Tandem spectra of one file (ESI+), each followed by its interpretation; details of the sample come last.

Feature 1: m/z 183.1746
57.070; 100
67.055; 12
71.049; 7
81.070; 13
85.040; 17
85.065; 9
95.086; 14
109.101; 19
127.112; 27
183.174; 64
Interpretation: The ion is C12H23O+. Retention 4.5 min.
Chance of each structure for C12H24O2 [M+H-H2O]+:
CCCCCCCC(=O)CCC(C)O (in silico): 7%
CCCCCCCC(=O)CC(C)(C)O (in silico): 4%
not listed: 89%
Peaks:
57.070 = C4H9+
67.055 = C5H7+
71.049 = C4H7O+
81.070 = C6H9+
85.065 = C5H9O+ (loss of C7H14)
95.086 = C7H11+ (loss of C5H12O)
109.101 = C8H13+ (loss of C4H10O)
127.112 = C8H15O+ (loss of C4H8)
183.174 = C12H23O+ (precursor)

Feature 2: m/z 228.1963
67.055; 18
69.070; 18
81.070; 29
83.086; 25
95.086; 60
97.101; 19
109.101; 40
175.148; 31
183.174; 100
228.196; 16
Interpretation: The ion is C13H26NO2+. Retention 4.6 min.
Peaks:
67.055 = C5H7+
69.070 = C5H9+
81.070 = C6H9+
83.086 = C6H11+
95.086 = C7H11+
97.101 = C7H13+
109.101 = C8H13+
175.148 = C13H19+ (loss of 2 H2O + NH3)
183.174 = C12H23O+ (loss of CH3NO)
228.196 = C13H26NO2+ (precursor)

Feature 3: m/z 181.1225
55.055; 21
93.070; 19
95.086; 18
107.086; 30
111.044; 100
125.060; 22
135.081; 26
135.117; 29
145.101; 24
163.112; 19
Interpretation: C11H17O2+; most likely C11H16O2 as [M+H]+. No structure assigned. Retention 4.6 min.
Peaks:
55.055 = C4H7+
93.070 = C7H9+ (loss of C4H8O2)
95.086 = C7H11+ (loss of C4H6O2)
107.086 = C8H11+ (loss of C3H6O2)
111.044 = C6H7O2+ (loss of C5H10)
125.060 = C7H9O2+ (loss of C4H8)
135.081 = C9H11O+ (loss of C2H6O)
135.117 = C10H15+ (loss of CH2O2)
145.101 = C11H13+ (loss of 2 H2O)
163.112 = C11H15O+ (loss of H2O)

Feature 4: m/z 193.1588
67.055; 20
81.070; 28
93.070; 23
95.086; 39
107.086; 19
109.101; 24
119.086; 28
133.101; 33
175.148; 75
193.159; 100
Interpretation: The ion is C13H21O+. Retention 4.6 min.
Peaks:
67.055 = C5H7+
81.070 = C6H9+
93.070 = C7H9+
95.086 = C7H11+ (loss of C6H10O)
107.086 = C8H11+ (loss of C5H10O)
109.101 = C8H13+ (loss of C5H8O)
119.086 = C9H11+ (loss of C4H10O)
133.101 = C10H13+ (loss of C3H8O)
175.148 = C13H19+ (loss of H2O)
193.159 = C13H21O+ (precursor)

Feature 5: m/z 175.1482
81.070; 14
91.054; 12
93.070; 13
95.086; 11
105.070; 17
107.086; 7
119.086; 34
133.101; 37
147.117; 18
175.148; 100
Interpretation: The ion is C13H19+. Possibly formed in the source. Retention 4.6 min.
Peaks:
81.070 = C6H9+ (loss of C7H10)
91.054 = C7H7+ (loss of C6H12)
93.070 = C7H9+ (loss of C6H10)
95.086 = C7H11+ (loss of C6H8)
105.070 = C8H9+ (loss of C5H10)
107.086 = C8H11+ (loss of C5H8)
119.086 = C9H11+ (loss of C4H8)
133.101 = C10H13+ (loss of C3H6)
147.117 = C11H15+ (loss of C2H4)
175.148 = C13H19+ (precursor)

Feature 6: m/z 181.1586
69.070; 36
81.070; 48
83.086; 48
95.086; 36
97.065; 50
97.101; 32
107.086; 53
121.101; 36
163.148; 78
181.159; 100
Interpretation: The ion is C12H21O+. Retention 4.7 min.
Peaks:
69.070 = C5H9+
81.070 = C6H9+
83.086 = C6H11+ (loss of C6H10O)
95.086 = C7H11+ (loss of C5H10O)
97.065 = C6H9O+ (loss of C6H12)
97.101 = C7H13+ (loss of C5H8O)
107.086 = C8H11+ (loss of C4H10O)
121.101 = C9H13+ (loss of C3H8O)
163.148 = C12H19+ (loss of H2O)
181.159 = C12H21O+ (precursor)

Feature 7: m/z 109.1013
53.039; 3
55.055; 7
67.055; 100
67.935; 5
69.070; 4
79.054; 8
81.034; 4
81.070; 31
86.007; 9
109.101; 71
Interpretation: The ion is C8H13+. Possibly formed in the source. Retention 4.7 min.
Peaks:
55.055 = C4H7+ (loss of C4H6)
67.055 = C5H7+ (loss of C3H6)
79.054 = C6H7+ (loss of C2H6)
81.070 = C6H9+ (loss of C2H4)
109.101 = C8H13+ (precursor)

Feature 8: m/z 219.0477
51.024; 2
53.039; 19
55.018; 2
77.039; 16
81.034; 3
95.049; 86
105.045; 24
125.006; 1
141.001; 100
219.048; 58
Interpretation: Putatively Diphenylsulfone (C12H10O2S, [M+H]+): O=S(=O)(c1ccccc1)c1ccccc1. Compound class: Benzene and substituted derivatives. Retention 4.8 min.
Peaks:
51.024 = C4H3+
53.039 = C4H5+
55.018 = C3H3O+
77.039 = C6H5+ phenyl
81.034 = C5H5O+
95.049 = C6H7O+
125.006 = C6H5OS+ (loss of C6H6O)
141.001 = C6H5O2S+ from *S(=O)(=O)c1ccccc1
219.048 = C12H11O2S+ (precursor)

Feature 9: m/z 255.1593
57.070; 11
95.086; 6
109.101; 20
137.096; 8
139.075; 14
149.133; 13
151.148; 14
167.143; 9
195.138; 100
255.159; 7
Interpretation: The ion is C14H23O4+. Retention 4.8 min.
Peaks:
57.070 = C4H9+
95.086 = C7H11+
109.101 = C8H13+
137.096 = C9H13O+
139.075 = C8H11O2+
149.133 = C11H17+
151.148 = C11H19+
167.143 = C11H19O+ (loss of C3H4O3)
195.138 = C12H19O2+ (loss of C2H4O2)
255.159 = C14H23O4+ (precursor)

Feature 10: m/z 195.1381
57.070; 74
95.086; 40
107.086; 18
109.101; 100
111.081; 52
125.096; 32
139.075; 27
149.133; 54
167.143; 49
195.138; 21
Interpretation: The ion is C12H19O2+. Retention 4.8 min.
Peaks:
57.070 = C4H9+
95.086 = C7H11+
107.086 = C8H11+ (loss of C4H8O2)
109.101 = C8H13+ (loss of C4H6O2)
111.081 = C7H11O+ (loss of C5H8O)
125.096 = C8H13O+ (loss of C4H6O)
139.075 = C8H11O2+ (loss of C4H8)
149.133 = C11H17+ (loss of CH2O2)
167.143 = C11H19O+ (loss of CO)
195.138 = C12H19O2+ (precursor)

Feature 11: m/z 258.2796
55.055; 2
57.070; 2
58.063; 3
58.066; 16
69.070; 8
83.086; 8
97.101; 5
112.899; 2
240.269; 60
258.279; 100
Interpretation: C16H36NO+; most likely C16H35NO as [M+H]+. No structure assigned. Retention 4.9 min.
Chance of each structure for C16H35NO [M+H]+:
1-aminohexadecan-2-ol, CCCCCCCCCCCCCCC(O)CN: 22%
CCCCCCCCCCCCC(O)CCCN (in silico): 3%
not listed: 75%
Peaks:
58.066 = C3H8N+
69.070 = C5H9+
83.086 = C6H11+
97.101 = C7H13+
240.269 = C16H34N+ (loss of H2O)
258.279 = C16H36NO+ (precursor)

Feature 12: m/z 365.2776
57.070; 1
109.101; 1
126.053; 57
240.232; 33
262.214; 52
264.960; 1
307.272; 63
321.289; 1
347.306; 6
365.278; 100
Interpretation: [M+Na]+ of C19H38N2O3: Lauramidopropyl betaine, CCCCCCCCCCCC(=O)NCCC[N+](C)(C)CC(=O)[O-], or an isomer much like it. Likely class: Carboxylic acids and derivatives. Retention 5.0 min.
Chance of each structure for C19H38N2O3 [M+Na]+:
Lauramidopropyl betaine, CCCCCCCCCCCC(=O)NCCC[N+](C)(C)CC(=O)[O-]: 94%
not listed: 6%
Peaks:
126.053 = C4H9NNaO2+
240.232 = C15H30NO+
262.214 = C15H29NNaO+
307.272 = C17H36N2NaO+ (loss of C2H2O2)
365.278 = C19H38N2NaO3+ (precursor)

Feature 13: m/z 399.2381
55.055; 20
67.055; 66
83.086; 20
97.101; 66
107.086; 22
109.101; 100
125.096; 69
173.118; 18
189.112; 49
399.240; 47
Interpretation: The ion is C21H35O7+. Retention 5.0 min.
Peaks:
55.055 = C4H7+
67.055 = C5H7+
83.086 = C6H11+
97.101 = C7H13+
107.086 = C8H11+
109.101 = C8H13+
125.096 = C8H13O+
173.118 = C9H17O3+
189.112 = C9H17O4+
399.240 = C21H35O7+ (precursor)

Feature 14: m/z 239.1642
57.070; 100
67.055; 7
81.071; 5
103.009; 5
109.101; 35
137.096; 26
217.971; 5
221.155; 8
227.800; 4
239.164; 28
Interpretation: The ion is C14H23O3+. Retention 5.0 min.
Peaks:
57.070 = C4H9+
67.055 = C5H7+
81.071 = C6H9+
109.101 = C8H13+
137.096 = C9H13O+
221.155 = C14H21O2+ (loss of H2O)
239.164 = C14H23O3+ (precursor)

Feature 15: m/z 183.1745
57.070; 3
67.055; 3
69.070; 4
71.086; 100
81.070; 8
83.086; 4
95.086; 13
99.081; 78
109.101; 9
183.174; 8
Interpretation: The ion is C12H23O+. Retention 5.0 min.
Chance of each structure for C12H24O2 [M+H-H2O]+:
2-hydroxy-2-methylundecan-6-one, CCCCCC(=O)CCCC(C)(C)O: 8%
CCCCCC(=O)CCCCC(C)O (in silico): 4%
8-hydroxydodecan-6-one, CCCCCC(=O)CC(O)CCCC: 3%
not listed: 85%
Peaks:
69.070 = C5H9+
71.086 = C5H11+
81.070 = C6H9+
83.086 = C6H11+
95.086 = C7H11+ (loss of C5H12O)
99.081 = C6H11O+ (loss of C6H12)
109.101 = C8H13+ (loss of C4H10O)
183.174 = C12H23O+ (precursor)

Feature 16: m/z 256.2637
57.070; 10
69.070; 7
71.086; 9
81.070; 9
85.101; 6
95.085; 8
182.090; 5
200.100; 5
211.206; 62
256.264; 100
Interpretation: The ion is C16H34NO+. Retention 5.1 min.
Peaks:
57.070 = C4H9+
69.070 = C5H9+
71.086 = C5H11+
81.070 = C6H9+
85.101 = C6H13+
95.085 = C7H11+
211.206 = C14H27O+ (loss of C2H7N)
256.264 = C16H34NO+ (precursor)

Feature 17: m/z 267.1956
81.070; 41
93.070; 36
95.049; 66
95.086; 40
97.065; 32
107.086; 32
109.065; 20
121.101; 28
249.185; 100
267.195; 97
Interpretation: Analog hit: FA 18:3;O | [M+H]+ | delta -28.0313 | -C2H4. That gives C16H26O3 ([M+H]+). Treat the relationship as a lead only. Retention 5.2 min.
Peaks:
81.070 = C6H9+
93.070 = C7H9+
95.049 = C6H7O+
95.086 = C7H11+
97.065 = C6H9O+
107.086 = C8H11+
109.065 = C7H9O+
121.101 = C9H13+
249.185 = C16H25O2+ (loss of H2O)
267.195 = C16H27O3+ (precursor)

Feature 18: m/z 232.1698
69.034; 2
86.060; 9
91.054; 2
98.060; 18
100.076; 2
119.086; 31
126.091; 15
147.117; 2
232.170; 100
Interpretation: The ion is C15H22NO+. Likely class: Benzene and substituted derivatives. Retention 5.2 min.
Peaks:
69.034 = C4H5O+
86.060 = C4H8NO+
91.054 = C7H7+
98.060 = C5H8NO+
100.076 = C5H10NO+
119.086 = C9H11+
126.091 = C7H12NO+
147.117 = C11H15+ (loss of C4H7NO)
232.170 = C15H22NO+ (precursor)

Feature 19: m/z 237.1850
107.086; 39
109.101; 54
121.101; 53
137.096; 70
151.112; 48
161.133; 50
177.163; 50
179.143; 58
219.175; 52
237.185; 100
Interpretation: The ion is C15H25O2+. Likely class: Prenol lipids. Retention 5.2 min.
Peaks:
107.086 = C8H11+
109.101 = C8H13+
121.101 = C9H13+
137.096 = C9H13O+
151.112 = C10H15O+ (loss of C5H10O)
161.133 = C12H17+ (loss of C3H8O2)
177.163 = C13H21+ (loss of C2H4O2)
179.143 = C12H19O+ (loss of C3H6O)
219.175 = C15H23O+ (loss of H2O)
237.185 = C15H25O2+ (precursor)

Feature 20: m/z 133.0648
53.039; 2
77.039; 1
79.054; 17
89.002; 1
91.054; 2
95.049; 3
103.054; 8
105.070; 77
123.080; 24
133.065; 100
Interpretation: The ion is C9H9O+. Likely class: Benzene and substituted derivatives. Retention 5.3 min.
Peaks:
79.054 = C6H7+ (loss of C3H2O)
103.054 = C8H7+ (loss of CH2O)
105.070 = C8H9+ (loss of CO)
133.065 = C9H9O+ (precursor)

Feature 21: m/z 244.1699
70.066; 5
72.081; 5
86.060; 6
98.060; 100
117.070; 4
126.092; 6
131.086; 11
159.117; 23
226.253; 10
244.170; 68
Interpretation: Tentative composition C16H22NO+. Retention 5.3 min.
Peaks:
70.066 = C4H8N+
72.081 = C4H10N+
86.060 = C4H8NO+
98.060 = C5H8NO+
126.092 = C7H12NO+
131.086 = C10H11+
159.117 = C12H15+ (loss of C4H7NO)
244.170 = C16H22NO+ (precursor)

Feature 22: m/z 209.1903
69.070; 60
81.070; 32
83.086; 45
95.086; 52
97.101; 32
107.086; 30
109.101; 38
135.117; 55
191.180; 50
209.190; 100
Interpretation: The ion is C14H25O+. Likely class: Fatty Acyls. Retention 5.4 min.
Peaks:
69.070 = C5H9+
81.070 = C6H9+
83.086 = C6H11+
95.086 = C7H11+
97.101 = C7H13+
107.086 = C8H11+
109.101 = C8H13+
135.117 = C10H15+ (loss of C4H10O)
191.180 = C14H23+ (loss of H2O)
209.190 = C14H25O+ (precursor)

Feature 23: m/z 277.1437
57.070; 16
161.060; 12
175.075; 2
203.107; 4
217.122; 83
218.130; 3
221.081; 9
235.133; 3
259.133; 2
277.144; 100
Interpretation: The ion is C16H21O4+. Retention 5.4 min.
Peaks:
57.070 = C4H9+
161.060 = C10H9O2+
203.107 = C13H15O2+ (loss of C3H6O2)
217.122 = C14H17O2+ (loss of C2H4O2)
221.081 = C12H13O4+ (loss of C4H8)
277.144 = C16H21O4+ (precursor)

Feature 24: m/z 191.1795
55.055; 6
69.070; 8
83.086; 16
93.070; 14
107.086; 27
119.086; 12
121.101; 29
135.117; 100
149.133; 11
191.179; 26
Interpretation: The ion is C14H23+. Retention 5.5 min.
Peaks:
55.055 = C4H7+
69.070 = C5H9+
83.086 = C6H11+
93.070 = C7H9+ (loss of C7H14)
107.086 = C8H11+ (loss of C6H12)
119.086 = C9H11+ (loss of C5H12)
121.101 = C9H13+ (loss of C5H10)
135.117 = C10H15+ (loss of C4H8)
149.133 = C11H17+ (loss of C3H6)
191.179 = C14H23+ (precursor)

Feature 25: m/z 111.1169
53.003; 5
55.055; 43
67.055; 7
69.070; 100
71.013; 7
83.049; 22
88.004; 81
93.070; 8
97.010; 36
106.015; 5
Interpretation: The ion is C8H15+. Retention 5.5 min.
Peaks:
55.055 = C4H7+ (loss of C4H8)
67.055 = C5H7+ (loss of C3H8)
69.070 = C5H9+ (loss of C3H6)

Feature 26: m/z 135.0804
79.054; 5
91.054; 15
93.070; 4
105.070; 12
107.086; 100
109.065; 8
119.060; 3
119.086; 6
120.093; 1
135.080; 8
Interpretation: The ion is C9H11O+. Likely class: Benzene and substituted derivatives. Possibly formed in the source. Retention 5.6 min.
Peaks:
79.054 = C6H7+ (loss of C3H4O)
91.054 = C7H7+ (loss of C2H4O)
105.070 = C8H9+ (loss of CH2O)
107.086 = C8H11+ (loss of CO)
109.065 = C7H9O+ (loss of C2H2)
135.080 = C9H11O+ (precursor)

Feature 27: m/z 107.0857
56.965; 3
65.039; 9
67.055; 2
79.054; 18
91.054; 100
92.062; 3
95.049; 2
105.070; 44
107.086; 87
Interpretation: The ion is C8H11+. Retention 5.6 min.
Peaks:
65.039 = C5H5+ (loss of C3H6)
79.054 = C6H7+ (loss of C2H4)
91.054 = C7H7+ (loss of CH4)
107.086 = C8H11+ (precursor)

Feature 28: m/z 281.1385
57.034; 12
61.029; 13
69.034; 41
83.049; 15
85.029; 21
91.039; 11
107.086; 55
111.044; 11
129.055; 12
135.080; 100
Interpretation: The ion is C15H21O5+. Retention 5.6 min.
Chance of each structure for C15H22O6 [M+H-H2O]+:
Cc1ccc(C2OC(CO)C(O)C(C(O)CO)O2)cc1C: 27%
Cc1ccc(C2OCC(O)C(C(O)C(O)CO)O2)cc1C: 9%
Cc1ccc(C2OCC(O)C(C(O)C(O)CO)O2)c(C)c1: 7%
not listed: 57%
Peaks:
57.034 = C3H5O+
61.029 = C2H5O2+
69.034 = C4H5O+
83.049 = C5H7O+
85.029 = C4H5O2+
91.039 = C3H7O3+
107.086 = C8H11+
111.044 = C6H7O2+
129.055 = C6H9O3+
135.080 = C9H11O+

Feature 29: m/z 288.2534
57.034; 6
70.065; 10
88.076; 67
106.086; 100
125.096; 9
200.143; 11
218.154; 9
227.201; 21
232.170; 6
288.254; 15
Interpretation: [M+H]+ of C16H33NO3: Lauryl diethanolamide, CCCCCCCCCCCC(=O)N(CCO)CCO, or an isomer much like it. Likely class: Fatty Acyls. Retention 5.6 min.
Chance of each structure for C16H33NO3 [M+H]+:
Lauryl diethanolamide, CCCCCCCCCCCC(=O)N(CCO)CCO: 16%
not listed: 84%
Peaks:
57.034 = C3H5O+
70.065 = C4H8N+
88.076 = C4H10NO+
106.086 = C4H12NO2+
125.096 = C8H13O+
227.201 = C14H27O2+ (loss of C2H7NO)
288.254 = C16H34NO3+ (precursor)

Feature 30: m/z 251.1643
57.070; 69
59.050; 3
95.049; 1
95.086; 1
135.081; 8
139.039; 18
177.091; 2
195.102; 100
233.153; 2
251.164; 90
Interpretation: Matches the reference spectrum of 3,5-Di-Tert-Butyl-4-Hydroxybenzoic Acid. Formula C15H22O3, ion [M+H]+, structure c1(C(=O)O)cc(C(C)(C)C)c(O)c(C(C)(C)C)c1. A positional isomer or stereoisomer could give the same spectrum. (Benzenoids / Benzene and substituted derivatives). Retention 5.6 min.
Peaks:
57.070 = C4H9+ from *C(C)(C)C
95.049 = C6H7O+
139.039 = C7H7O3+
177.091 = C11H13O2+ (loss of C4H10O)
195.102 = C11H15O3+ from *c1cc(C(=O)O)cc(C(C)(C)C)c1O
233.153 = C15H21O2+ (loss of H2O)
251.164 = C15H23O3+ (precursor)

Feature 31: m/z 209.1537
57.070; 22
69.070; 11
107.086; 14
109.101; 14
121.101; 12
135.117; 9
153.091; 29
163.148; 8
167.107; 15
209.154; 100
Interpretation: The ion is C13H21O2+. Retention 5.7 min.
Peaks:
57.070 = C4H9+
69.070 = C5H9+
107.086 = C8H11+
109.101 = C8H13+
121.101 = C9H13+ (loss of C4H8O2)
135.117 = C10H15+ (loss of C3H6O2)
153.091 = C9H13O2+ (loss of C4H8)
163.148 = C12H19+ (loss of CH2O2)
167.107 = C10H15O2+ (loss of C3H6)
209.154 = C13H21O2+ (precursor)

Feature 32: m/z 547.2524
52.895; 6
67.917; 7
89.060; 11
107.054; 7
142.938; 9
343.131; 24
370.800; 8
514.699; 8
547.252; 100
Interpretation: Not annotated. Retention 5.7 min.

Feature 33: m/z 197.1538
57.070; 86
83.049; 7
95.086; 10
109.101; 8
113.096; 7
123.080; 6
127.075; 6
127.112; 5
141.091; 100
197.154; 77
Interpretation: The ion is C12H21O2+. Retention 5.8 min.
Peaks:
57.070 = C4H9+
83.049 = C5H7O+
95.086 = C7H11+
109.101 = C8H13+ (loss of C4H8O2)
113.096 = C7H13O+ (loss of C5H8O)
123.080 = C8H11O+ (loss of C4H10O)
127.075 = C7H11O2+ (loss of C5H10)
127.112 = C8H15O+ (loss of C4H6O)
141.091 = C8H13O2+ (loss of C4H8)
197.154 = C12H21O2+ (precursor)

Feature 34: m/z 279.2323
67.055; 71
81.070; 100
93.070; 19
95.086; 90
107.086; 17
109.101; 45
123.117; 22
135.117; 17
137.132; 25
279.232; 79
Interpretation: The ion is C18H31O2+. Likely class: Fatty Acyls. Retention 5.8 min.
Peaks:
67.055 = C5H7+
81.070 = C6H9+
93.070 = C7H9+
95.086 = C7H11+
107.086 = C8H11+
109.101 = C8H13+
123.117 = C9H15+
135.117 = C10H15+
137.132 = C10H17+
279.232 = C18H31O2+ (precursor)

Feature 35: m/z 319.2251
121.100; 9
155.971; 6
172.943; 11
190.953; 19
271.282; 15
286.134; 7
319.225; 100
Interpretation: Unassigned. Retention 5.8 min.

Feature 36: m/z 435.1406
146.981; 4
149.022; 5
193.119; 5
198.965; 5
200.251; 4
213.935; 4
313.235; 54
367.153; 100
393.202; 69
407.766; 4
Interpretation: No confident match or formula. Retention 5.9 min.

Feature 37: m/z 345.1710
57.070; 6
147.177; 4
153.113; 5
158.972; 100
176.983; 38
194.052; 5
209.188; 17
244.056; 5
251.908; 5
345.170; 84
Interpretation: No annotation. Retention 5.9 min.

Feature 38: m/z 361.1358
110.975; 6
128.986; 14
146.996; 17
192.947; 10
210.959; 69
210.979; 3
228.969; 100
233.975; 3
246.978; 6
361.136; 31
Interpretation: Not annotated. Retention 5.9 min.

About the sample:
Source given for the study: environmental samples
Mass spectrometer: Q Exactive
Preparation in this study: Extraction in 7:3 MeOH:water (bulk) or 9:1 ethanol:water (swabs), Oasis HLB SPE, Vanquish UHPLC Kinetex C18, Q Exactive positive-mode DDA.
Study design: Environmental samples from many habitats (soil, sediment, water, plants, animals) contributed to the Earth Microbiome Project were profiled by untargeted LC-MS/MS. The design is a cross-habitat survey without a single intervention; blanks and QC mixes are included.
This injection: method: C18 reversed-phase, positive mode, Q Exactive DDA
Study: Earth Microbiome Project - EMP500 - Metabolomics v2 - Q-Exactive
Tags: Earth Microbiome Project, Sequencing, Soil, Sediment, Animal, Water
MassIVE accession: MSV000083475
